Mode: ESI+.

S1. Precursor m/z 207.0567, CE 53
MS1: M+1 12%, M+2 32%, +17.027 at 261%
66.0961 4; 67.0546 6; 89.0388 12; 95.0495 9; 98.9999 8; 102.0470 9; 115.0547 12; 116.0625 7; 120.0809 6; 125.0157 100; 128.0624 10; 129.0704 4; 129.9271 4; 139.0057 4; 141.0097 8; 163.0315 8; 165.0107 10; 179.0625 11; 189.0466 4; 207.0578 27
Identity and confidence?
Composition C12H12ClO+; not identified further. Retention 19.4 min.
Peak formulas, by exact mass: 67.0546 = C5H7+ (loss of C7H5ClO); 89.0388 = C7H5+ (loss of C5H7ClO); 95.0495 = C6H7O+ (loss of C6H5Cl); 98.9999 = C5H4Cl+ (loss of C7H8O); 115.0547 = C9H7+ (loss of C3H5ClO); 125.0157 = C7H6Cl+ (loss of C5H6O); 128.0624 = C10H8+•; 129.0704 = C10H9+ (loss of C2H3ClO); 141.0097 = C7H6ClO+ (loss of C5H6); 163.0315 = C10H8Cl+ (loss of C2H4O); 165.0107 = C9H6ClO+ (loss of C3H6); 179.0625 = C11H12Cl+ (loss of CO); 189.0466 = C12H10Cl+ (loss of H2O); 207.0578 = C12H12ClO+ precursor
Chance of each structure for C12H13ClO2 [M+H-H2O]+: 2-(2-chlorophenyl)-2-hydroxycyclohexan-1-one, O=C1CCCCC1(O)c1ccccc1Cl (0.15); not listed (0.85)

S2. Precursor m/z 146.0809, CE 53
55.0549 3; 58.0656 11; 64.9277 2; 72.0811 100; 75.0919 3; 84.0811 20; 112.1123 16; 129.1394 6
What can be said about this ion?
Likely formula C6H11NO3 ([M+H]+, ion C6H12NO3+). Likely class: Carboxylic acids and derivatives. Retention 19.4 min.
Peak formulas, by exact mass: 58.0656 = C3H8N+ (loss of C3H4O3); 72.0811 = C4H10N+ (loss of C2H2O3); 84.0811 = C5H10N+ (loss of CH2O3)

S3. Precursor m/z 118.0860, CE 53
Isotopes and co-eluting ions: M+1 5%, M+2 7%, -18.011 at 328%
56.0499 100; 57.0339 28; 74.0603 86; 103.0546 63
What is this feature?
Composition C5H12NO2+; not identified further. Retention 19.4 min.
Peak formulas, by exact mass: 56.0499 = C3H6N+ (loss of C2H6O2); 57.0339 = C3H5O+ (loss of C2H7NO); 74.0603 = C3H8NO+ (loss of C2H4O)

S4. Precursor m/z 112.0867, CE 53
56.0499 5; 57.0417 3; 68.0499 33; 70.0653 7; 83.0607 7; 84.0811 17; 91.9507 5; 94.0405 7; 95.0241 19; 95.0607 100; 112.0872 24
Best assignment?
Histamine, NCCc1c[nH]cn1; C5H9N3, [M+H]+. No standard was run. Likely class: Organonitrogen compounds. Retention 19.5 min.
Peak formulas, by exact mass: 56.0499 = C3H6N+ (loss of C2H4N2); 68.0499 = C4H6N+ (loss of CH4N2); 70.0653 = C4H8N+ (loss of CH2N2); 83.0607 = C4H7N2+ (loss of CH3N); 95.0607 = C5H7N2+ (loss of NH3); 112.0872 = C5H10N3+ precursor
Chance of each structure for C5H9N3 [M+H]+: Histamine, NCCc1c[nH]cn1 (0.92); not listed (0.08)

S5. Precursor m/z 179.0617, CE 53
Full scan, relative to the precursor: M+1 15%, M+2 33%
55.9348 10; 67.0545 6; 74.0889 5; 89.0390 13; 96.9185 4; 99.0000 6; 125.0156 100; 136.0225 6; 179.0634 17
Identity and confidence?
Tentative composition C11H12Cl+. Retention 19.5 min.
Peak formulas, by exact mass: 67.0545 = C5H7+ (loss of C6H5Cl); 89.0390 = C7H5+ (loss of C4H7Cl); 99.0000 = C5H4Cl+ (loss of C6H8); 125.0156 = C7H6Cl+ (loss of C4H6); 179.0634 = C11H12Cl+ precursor

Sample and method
Organism: Rattus norvegicus
MS platform: Thermo Q Exactive Orbitrap
Study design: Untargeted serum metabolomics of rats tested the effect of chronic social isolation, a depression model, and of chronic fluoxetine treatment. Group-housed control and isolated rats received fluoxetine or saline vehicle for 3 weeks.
Material: serum
Treatment: fluoxetine
Dose: 15 mg/kg/day
Time: 3 weeks treatment
Health: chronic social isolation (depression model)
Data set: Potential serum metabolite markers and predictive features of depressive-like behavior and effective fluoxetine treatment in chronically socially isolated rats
